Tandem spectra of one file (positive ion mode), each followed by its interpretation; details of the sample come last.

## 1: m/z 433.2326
strong (>30%): 190.0863 [C11H12NO2+] 433.2335 [C23H33N2O6+ (precursor)]
medium (5-30%): 70.0655 [C4H8N+] 98.0602 [C5H8NO+] 110.0965 [C7H12N+] 124.0758 [C7H10NO+] 268.1541 [C14H22NO4+] 310.1651 [C16H24NO5+] 415.2227 [C23H31N2O5+] 416.2263
ID: C23H33N2O6+; most likely C23H32N2O6 as [M+H]+. No structure assigned. Retention 10.9 min.
Chance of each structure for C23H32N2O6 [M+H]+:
  CCC1CN2CCC3(O)c4c(cccc4OC)NC3(O)C2CC1C(=COC)C(=O)OC: 18%
  none of these: 82%

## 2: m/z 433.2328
strong (>30%): 433.2332 [C23H33N2O6+ (precursor)]
medium (5-30%): 70.0654 [C4H8N+] 98.0602 [C5H8NO+] 124.0757 [C7H10NO+] 190.0861 [C11H12NO2+] 226.1436 [C12H20NO3+] 268.1542 [C14H22NO4+] 310.1644 [C16H24NO5+] 415.2224 [C23H31N2O5+] 416.2257
ID: C23H33N2O6+; most likely C23H32N2O6 as [M+H]+. No structure assigned. Class: Indoles and derivatives. Retention 10.8 min.
Chance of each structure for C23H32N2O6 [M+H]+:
  CCC1CN2CCC3(O)c4c(cccc4OC)NC3(O)C2CC1C(=COC)C(=O)OC: 18%
  none of these: 82%

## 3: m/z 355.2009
strong (>30%): 144.0807 [C10H10N+] 355.2013 [C21H27N2O3+ (precursor)]
medium (5-30%): 145.0842 180.1016 [C10H14NO2+] 212.1279 [C11H18NO3+]
weak (<5%): 194.1178 [C11H16NO2+] 224.1281 [C12H18NO3+]
ID: Ion formula C21H27N2O3+; adduct and structure open. Retention 11.0 min.

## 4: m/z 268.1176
strong (>30%): 166.0862 [C9H12NO2+] 168.0654 [C8H10NO3+] 181.0495 [C9H9O4+] 236.0916 [C12H14NO4+] 268.1179 [C13H18NO5+ (precursor)]
medium (5-30%): 88.0759 [C4H10NO+] 113.0598 [C6H9O2+] 149.0233 [C8H5O3+] 167.0338 [C8H7O4+] 169.0689
ID: C13H18NO5+; most likely C13H17NO5 as [M+H]+. No structure assigned. Retention 10.6 min.

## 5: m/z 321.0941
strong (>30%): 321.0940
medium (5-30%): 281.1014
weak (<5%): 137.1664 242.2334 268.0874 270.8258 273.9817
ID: Unknown. Retention 10.7 min.

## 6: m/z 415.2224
strong (>30%): 190.0862 [C11H12NO2+] 415.2227 [C23H31N2O5+ (precursor)]
medium (5-30%): 110.0966 [C7H12N+] 162.0914 [C10H12NO+] 175.0627 191.0893 226.1439 [C12H20NO3+] 238.1433 [C13H20NO3+] 240.1590 [C13H22NO3+] 397.2126 [C23H29N2O4+]
ID: [M+H]+ of 7-Hydroxymitragynine (C23H30N2O5); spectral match. CCC1CN2CCC3(O)C(=Nc4cccc(OC)c43)C2CC1C(=COC)C(=O)OC. Class: Alkaloids and derivatives / Corynanthean-type alkaloids. Possibly an in-source product of scan 1. Retention 11.0 min.

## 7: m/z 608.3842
strong (>30%): 89.0599 [C4H9O2+ (piece *CCOCCO)] 133.0859 [C6H13O3+ (piece *CCOCCOCCO)] 591.3536
medium (5-30%): 87.0443 [C4H7O2+] 177.1118 [C8H17O4+ (piece *CCOCCOCCOCCO)] 512.1414 592.3608 608.3846 [C26H58NO14+ (precursor)]
weak (<5%): 63.9173 126.8425
ID: [M+NH4]+ of C26H54O14: HO-PEG13-OH, OCCOCCOCCOCCOCCOCCOCCOCCOCCOCCOCCOCCOCCO. Retention 11.0 min.
Chance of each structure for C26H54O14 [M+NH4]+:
  HO-PEG13-OH, OCCOCCOCCOCCOCCOCCOCCOCCOCCOCCOCCOCCOCCO: 94%
  none of these: 6%

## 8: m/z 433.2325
strong (>30%): 190.0861 [C11H12NO2+] 433.2333 [C23H33N2O6+ (precursor)]
medium (5-30%): 70.0655 [C4H8N+] 98.0602 [C5H8NO+] 124.0756 [C7H10NO+] 162.0915 [C10H12NO+] 268.1544 [C14H22NO4+] 310.1647 [C16H24NO5+] 415.2223 [C23H31N2O5+] 416.2258
ID: C23H33N2O6+; most likely C23H32N2O6 as [M+H]+. No structure assigned. Class: Indoles and derivatives. Retention 10.9 min.
Chance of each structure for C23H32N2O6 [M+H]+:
  CCC1CN2CCC3(O)c4c(cccc4OC)NC3(O)C2CC1C(=COC)C(=O)OC: 18%
  none of these: 82%

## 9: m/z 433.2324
strong (>30%): 415.2227 [C23H31N2O5+] 433.2334 [C23H33N2O6+ (precursor)]
medium (5-30%): 70.0655 [C4H8N+] 98.0602 [C5H8NO+] 124.0757 [C7H10NO+] 190.0861 [C11H12NO2+] 240.1590 [C13H22NO3+] 268.1540 [C14H22NO4+] 310.1646 [C16H24NO5+] 416.2248
ID: C23H33N2O6+; most likely C23H32N2O6 as [M+H]+. No structure assigned. Class: Indoles and derivatives. Retention 11.0 min.
Chance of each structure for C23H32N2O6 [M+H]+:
  CCC1CN2CCC3(O)c4c(cccc4OC)NC3(O)C2CC1C(=COC)C(=O)OC: 18%
  none of these: 82%

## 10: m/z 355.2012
strong (>30%): 144.0806 [C10H10N+] 355.2012 [C21H27N2O3+ (precursor)]
medium (5-30%): 145.0841 212.1280 [C11H18NO3+] 353.1858
weak (<5%): 130.0651 [C9H8N+] 158.0958 [C11H12N+] 213.1304 224.1281 [C12H18NO3+]
ID: Ion formula C21H27N2O3+; adduct and structure open. Retention 10.7 min.

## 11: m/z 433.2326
strong (>30%): 190.0862 [C11H12NO2+] 433.2333 [C23H33N2O6+ (precursor)]
medium (5-30%): 70.0655 [C4H8N+] 98.0602 [C5H8NO+] 110.0965 [C7H12N+] 124.0757 [C7H10NO+] 268.1543 [C14H22NO4+] 310.1647 [C16H24NO5+] 415.2227 [C23H31N2O5+] 416.2250
ID: C23H33N2O6+; most likely C23H32N2O6 as [M+H]+. No structure assigned. Class: Indoles and derivatives. Retention 10.8 min.
Chance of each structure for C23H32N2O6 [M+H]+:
  CCC1CN2CCC3(O)c4c(cccc4OC)NC3(O)C2CC1C(=COC)C(=O)OC: 18%
  none of these: 82%

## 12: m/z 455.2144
strong (>30%): 437.2047 [C23H30N2NaO5+] 438.2091
medium (5-30%): 198.0511 212.0680 [C11H11NNaO2+] 413.2656 414.2704 455.2200 [C23H32N2NaO6+ (precursor)]
weak (<5%): 108.8430
ID: C23H32N2NaO6+; most likely C23H32N2O6 as [M+Na]+. No structure assigned. This ion alone may not settle the call. Retention 10.9 min.

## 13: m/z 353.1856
strong (>30%): 353.1860 [C21H25N2O3+ (precursor)]
medium (5-30%): 144.0807 [C10H10N+] 212.1283 [C11H18NO3+] 335.1744 [C21H23N2O2+]
weak (<5%): 224.1285 [C12H18NO3+] 235.1226 [C16H15N2+] 236.1295 [C13H18NO3+] 265.1336 [C17H17N2O+] 336.1790 351.1710
ID: C21H25N2O3+; most likely C21H24N2O3 as [M+H]+. No structure assigned. Retention 10.7 min.

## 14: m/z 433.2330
strong (>30%): 190.0862 [C11H12NO2+] 433.2335 [C23H33N2O6+ (precursor)]
medium (5-30%): 70.0655 [C4H8N+] 98.0602 [C5H8NO+] 110.0965 [C7H12N+] 124.0758 [C7H10NO+] 268.1542 [C14H22NO4+] 310.1648 [C16H24NO5+] 415.2221 [C23H31N2O5+] 416.2256
ID: C23H33N2O6+; most likely C23H32N2O6 as [M+H]+. No structure assigned. Class: Indoles and derivatives. Retention 10.7 min.
Chance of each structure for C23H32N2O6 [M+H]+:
  CCC1CN2CCC3(O)c4c(cccc4OC)NC3(O)C2CC1C(=COC)C(=O)OC: 18%
  none of these: 82%

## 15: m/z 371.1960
strong (>30%): 371.1966 [C21H27N2O4+ (precursor)]
medium (5-30%): 144.0809 [C10H10N+] 160.0756 [C10H10NO+] 174.0909 [C11H12NO+]
weak (<5%): 103.0393 [C4H7O3+] 110.0967 [C7H12N+] 212.1283 [C11H18NO3+] 269.1648 [C17H21N2O+] 353.1865 [C21H25N2O3+] 369.1809
ID: C21H27N2O4+; most likely C21H26N2O4 as [M+H]+. No structure assigned. Retention 10.8 min.

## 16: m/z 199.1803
strong (>30%): 74.0968 [C4H12N+] 199.1805 [C11H23N2O+ (precursor)]
medium (5-30%): 72.0448 [C3H6NO+] 83.0858 [C6H11+] 100.0759 [C5H10NO+] 114.0549
weak (<5%): 75.1001
ID: C11H23N2O+; most likely C11H22N2O as [M+H]+. No structure assigned. Class: Organic carbonic acids and derivatives. Retention 10.8 min.
Chance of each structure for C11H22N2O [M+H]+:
  3-cyclohexyl-1,1-diethylurea, CCN(CC)C(=O)NC1CCCCC1: 20%
  none of these: 80%

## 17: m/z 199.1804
strong (>30%): 74.0968 [C4H12N+] 100.0759 [C5H10NO+] 199.1804 [C11H23N2O+ (precursor)]
medium (5-30%): 72.0447 [C3H6NO+] 83.0858 [C6H11+] 114.0550
weak (<5%): 75.1000
ID: C11H23N2O+; most likely C11H22N2O as [M+H]+. No structure assigned. Retention 10.7 min.
Chance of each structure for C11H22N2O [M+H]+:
  3-cyclohexyl-1,1-diethylurea, CCN(CC)C(=O)NC1CCCCC1: 20%
  none of these: 80%

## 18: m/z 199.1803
strong (>30%): 74.0968 [C4H12N+] 100.0759 [C5H10NO+] 199.1805 [C11H23N2O+ (precursor)]
medium (5-30%): 72.0448 [C3H6NO+] 83.0858 [C6H11+] 114.0552
weak (<5%): 75.1001
ID: C11H23N2O+; most likely C11H22N2O as [M+H]+. No structure assigned. Retention 10.9 min.
Chance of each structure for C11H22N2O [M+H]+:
  3-cyclohexyl-1,1-diethylurea, CCN(CC)C(=O)NC1CCCCC1: 20%
  none of these: 80%

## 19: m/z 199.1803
strong (>30%): 74.0968 [C4H12N+] 100.0759 [C5H10NO+] 199.1805 [C11H23N2O+ (precursor)]
medium (5-30%): 72.0448 [C3H6NO+] 83.0858 [C6H11+] 114.0550
ID: C11H23N2O+; most likely C11H22N2O as [M+H]+. No structure assigned. Class: Organic carbonic acids and derivatives. Retention 10.9 min.
Chance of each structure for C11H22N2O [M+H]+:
  3-cyclohexyl-1,1-diethylurea, CCN(CC)C(=O)NC1CCCCC1: 20%
  none of these: 80%

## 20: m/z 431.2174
strong (>30%): 124.0758 [C7H10NO+] 190.0862 [C11H12NO2+] 268.1544 [C14H22NO4+] 310.1646 [C16H24NO5+] 415.2222
medium (5-30%): 70.0655 [C4H8N+] 98.0602 [C5H8NO+] 110.0965 [C7H12N+] 240.1595 [C13H22NO3+] 431.2186 [C23H31N2O6+ (precursor)]
ID: C23H31N2O6+; most likely C23H30N2O6 as [M+H]+. No structure assigned. Retention 10.7 min.

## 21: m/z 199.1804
strong (>30%): 74.0968 [C4H12N+] 100.0759 [C5H10NO+] 199.1805 [C11H23N2O+ (precursor)]
medium (5-30%): 75.1001 83.0858 [C6H11+] 114.0550
weak (<5%): 72.0448 [C3H6NO+]
ID: C11H23N2O+; most likely C11H22N2O as [M+H]+. No structure assigned. Class: Organic carbonic acids and derivatives. Retention 10.7 min.
Chance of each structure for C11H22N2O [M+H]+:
  3-cyclohexyl-1,1-diethylurea, CCN(CC)C(=O)NC1CCCCC1: 20%
  none of these: 80%

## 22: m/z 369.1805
strong (>30%): 144.0806 [C10H10N+] 160.0756 [C10H10NO+] 369.1810 [C21H25N2O4+ (precursor)]
medium (5-30%): 145.0844 161.0786 197.1079 [C13H13N2+] 210.1130 [C11H16NO3+]
weak (<5%): 89.0595 124.0869 351.1714 [C21H23N2O3+]
ID: Ion formula C21H25N2O4+; adduct and structure open. Retention 10.7 min.

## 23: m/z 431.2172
strong (>30%): 124.0757 [C7H10NO+] 190.0861 [C11H12NO2+] 238.1436 [C13H20NO3+] 268.1542 [C14H22NO4+] 310.1646 [C16H24NO5+] 415.2223
medium (5-30%): 98.0602 [C5H8NO+] 110.0965 [C7H12N+] 226.1435 [C12H20NO3+] 403.2223 [C22H31N2O5+]
ID: C23H31N2O6+; most likely C23H30N2O6 as [M+H]+. No structure assigned. Retention 10.8 min.

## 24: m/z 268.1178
strong (>30%): 166.0862 [C9H12NO2+] 168.0654 [C8H10NO3+] 181.0494 [C9H9O4+] 236.0916 [C12H14NO4+] 268.1179 [C13H18NO5+ (precursor)]
medium (5-30%): 88.0760 [C4H10NO+] 113.0597 [C6H9O2+] 149.0233 [C8H5O3+] 150.0549 [C8H8NO2+] 167.0336 [C8H7O4+]
ID: C13H18NO5+; most likely C13H17NO5 as [M+H]+. No structure assigned. Retention 10.7 min.

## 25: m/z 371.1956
strong (>30%): 371.1964 [C21H27N2O4+ (precursor)]
medium (5-30%): 160.0756 [C10H10NO+] 212.1279 [C11H18NO3+] 241.1334 [C15H17N2O+] 269.1656 [C17H21N2O+] 353.1857 [C21H25N2O3+]
weak (<5%): 110.0965 [C7H12N+] 242.1360 266.1409 [C17H18N2O+•] 267.1461 [C14H21NO4+•]
ID: C21H27N2O4+; most likely C21H26N2O4 as [M+H]+. No structure assigned. Retention 11.0 min.

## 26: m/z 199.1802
strong (>30%): 74.0968 [C4H12N+] 100.0759 [C5H10NO+] 199.1804 [C11H23N2O+ (precursor)]
medium (5-30%): 72.0447 [C3H6NO+] 83.0859 [C6H11+] 114.0550
weak (<5%): 75.1000
ID: C11H23N2O+; most likely C11H22N2O as [M+H]+. No structure assigned. Class: Organic carbonic acids and derivatives. Retention 11.0 min.
Chance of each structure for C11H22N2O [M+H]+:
  3-cyclohexyl-1,1-diethylurea, CCN(CC)C(=O)NC1CCCCC1: 20%
  none of these: 80%

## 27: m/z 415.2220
strong (>30%): 190.0862 [C11H12NO2+] 415.2228 [C23H31N2O5+ (precursor)]
medium (5-30%): 110.0965 [C7H12N+] 175.0625 191.0895 226.1431 [C12H20NO3+] 238.1437 [C13H20NO3+] 240.1592 [C13H22NO3+] 397.2127 [C23H29N2O4+]
weak (<5%): 162.0912 [C10H12NO+]
ID: Neutral formula C23H30N2O5 ([M+H]+); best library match 7-Hydroxymitragynine, SMILES CCC1CN2CCC3(O)C(=Nc4cccc(OC)c43)C2CC1C(=COC)C(=O)OC. Regioisomers cannot be ruled out by MS2. Retention 11.0 min.

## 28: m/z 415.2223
strong (>30%): 190.0862 [C11H12NO2+] 415.2229 [C23H31N2O5+ (precursor)]
medium (5-30%): 110.0966 [C7H12N+] 162.0913 [C10H12NO+] 175.0628 [C10H9NO2+•] 191.0895 226.1438 [C12H20NO3+] 238.1435 [C13H20NO3+] 240.1598 [C13H22NO3+] 397.2112 [C23H29N2O4+]
ID: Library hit: 7-Hydroxymitragynine; C23H30N2O5; [M+H]+; CCC1CN2CCC3(O)C(=Nc4cccc(OC)c43)C2CC1C(=COC)C(=O)OC. Retention 10.9 min.

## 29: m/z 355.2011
strong (>30%): 144.0807 [C10H10N+] 355.2012 [C21H27N2O3+ (precursor)]
medium (5-30%): 145.0842 212.1280 [C11H18NO3+]
weak (<5%): 180.1018 [C10H14NO2+] 194.1174 [C11H16NO2+] 224.1280 [C12H18NO3+]
ID: Ion formula C21H27N2O3+; adduct and structure open. Retention 11.0 min.

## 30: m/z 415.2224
strong (>30%): 190.0862 [C11H12NO2+] 415.2230 [C23H31N2O5+ (precursor)]
medium (5-30%): 110.0965 [C7H12N+] 162.0909 [C10H12NO+] 175.0629 [C10H9NO2+•] 191.0896 226.1435 [C12H20NO3+] 238.1436 [C13H20NO3+] 240.1594 [C13H22NO3+] 397.2114 [C23H29N2O4+]
ID: C23H30N2O5, seen as [M+H]+. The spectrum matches 7-Hydroxymitragynine, CCC1CN2CCC3(O)C(=Nc4cccc(OC)c43)C2CC1C(=COC)C(=O)OC (MSI level 2). Compound class: Alkaloids and derivatives > Corynanthean-type alkaloids. Retention 10.8 min.

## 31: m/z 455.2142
strong (>30%): 437.2045 [C23H30N2NaO5+] 438.2075
medium (5-30%): 212.0686 [C11H11NNaO2+] 413.2664 455.2184 [C23H32N2NaO6+ (precursor)]
weak (<5%): 439.2112
ID: C23H32N2NaO6+; most likely C23H32N2O6 as [M+Na]+. No structure assigned. Class: Indoles and derivatives. This ion alone may not settle the call. Retention 10.9 min.

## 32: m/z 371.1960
strong (>30%): 371.1964 [C21H27N2O4+ (precursor)]
medium (5-30%): 110.0965 [C7H12N+] 160.0756 [C10H10NO+] 212.1281 [C11H18NO3+] 241.1334 [C15H17N2O+] 353.1858 [C21H25N2O3+]
weak (<5%): 187.0863 [C11H11N2O+] 242.1364 267.1475 [C14H21NO4+•] 269.1651 [C17H21N2O+]
ID: C21H27N2O4+; most likely C21H26N2O4 as [M+H]+. No structure assigned. Retention 11.0 min.

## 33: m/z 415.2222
strong (>30%): 190.0862 [C11H12NO2+] 415.2229 [C23H31N2O5+ (precursor)]
medium (5-30%): 110.0965 [C7H12N+] 162.0910 [C10H12NO+] 175.0626 191.0895 226.1435 [C12H20NO3+] 238.1437 [C13H20NO3+] 240.1599 [C13H22NO3+] 397.2126 [C23H29N2O4+]
ID: Neutral formula C23H30N2O5 ([M+H]+); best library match 7-Hydroxymitragynine, SMILES CCC1CN2CCC3(O)C(=Nc4cccc(OC)c43)C2CC1C(=COC)C(=O)OC. Belongs to Corynanthean-type alkaloids. Retention 10.8 min.

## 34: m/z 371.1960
strong (>30%): 174.0911 [C11H12NO+] 371.1970 [C21H27N2O4+ (precursor)]
medium (5-30%): 160.0759 [C10H10NO+] 175.0953 198.1127 [C10H16NO3+] 209.1539 [C13H21O2+] 210.1122 [C11H16NO3+] 266.1417 [C17H18N2O+•] 283.1452 [C17H19N2O2+] 353.1490
ID: C21H27N2O4+; most likely C21H26N2O4 as [M+H]+. No structure assigned. Retention 10.9 min.

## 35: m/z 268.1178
strong (>30%): 73.0287 [C3H5O2+] 166.0860 [C9H12NO2+] 168.0654 [C8H10NO3+] 181.0493 [C9H9O4+] 236.0911 [C12H14NO4+] 268.1177 [C13H18NO5+ (precursor)]
medium (5-30%): 89.0598 [C4H9O2+] 149.0233 [C8H5O3+] 167.0333 [C8H7O4+] 209.1174 [C12H17O3+]
ID: C13H18NO5+; most likely C13H17NO5 as [M+H]+. No structure assigned. Retention 10.7 min.

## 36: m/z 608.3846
strong (>30%): 89.0600 [C4H9O2+] 133.0859 [C6H13O3+]
medium (5-30%): 87.0444 [C4H7O2+] 177.1120 [C8H17O4+] 591.3588 592.3615 608.3855 [C26H58NO14+ (precursor)]
weak (<5%): 90.0632
ID: Tentative: HO-PEG13-OH (C26H54O14, [M+NH4]+), OCCOCCOCCOCCOCCOCCOCCOCCOCCOCCOCCOCCOCCO, or a close isomer. Retention 10.8 min.

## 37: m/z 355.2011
strong (>30%): 144.0807 [C10H10N+] 355.2013 [C21H27N2O3+ (precursor)]
medium (5-30%): 145.0842 212.1281 [C11H18NO3+]
weak (<5%): 158.0967 [C11H12N+] 224.1283 [C12H18NO3+] 326.1751 [C20H24NO3+]
ID: Ion formula C21H27N2O3+; adduct and structure open. Retention 10.6 min.

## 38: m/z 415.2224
strong (>30%): 190.0862 [C11H12NO2+] 415.2236 [C23H31N2O5+ (precursor)]
medium (5-30%): 110.0963 [C7H12N+] 174.0915 [C11H12NO+] 175.0624 [C10H9NO2+•] 191.0898 226.1439 [C12H20NO3+] 238.1435 [C13H20NO3+] 240.1599 [C13H22NO3+] 397.2136 [C23H29N2O4+]
ID: C23H30N2O5, [M+H]+: 7-Hydroxymitragynine or an isomer (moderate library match). C12CC(C(=COC)C(=O)OC)C(CC)CN1CCC1(O)C2=Nc2cccc(OC)c21. Retention 10.7 min.

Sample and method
Species: Mitragyna speciosa
Instrument: Q Exactive Plus
Sample: method: positive mode, Q Exactive Plus; material: leaf; strain: red vein
Data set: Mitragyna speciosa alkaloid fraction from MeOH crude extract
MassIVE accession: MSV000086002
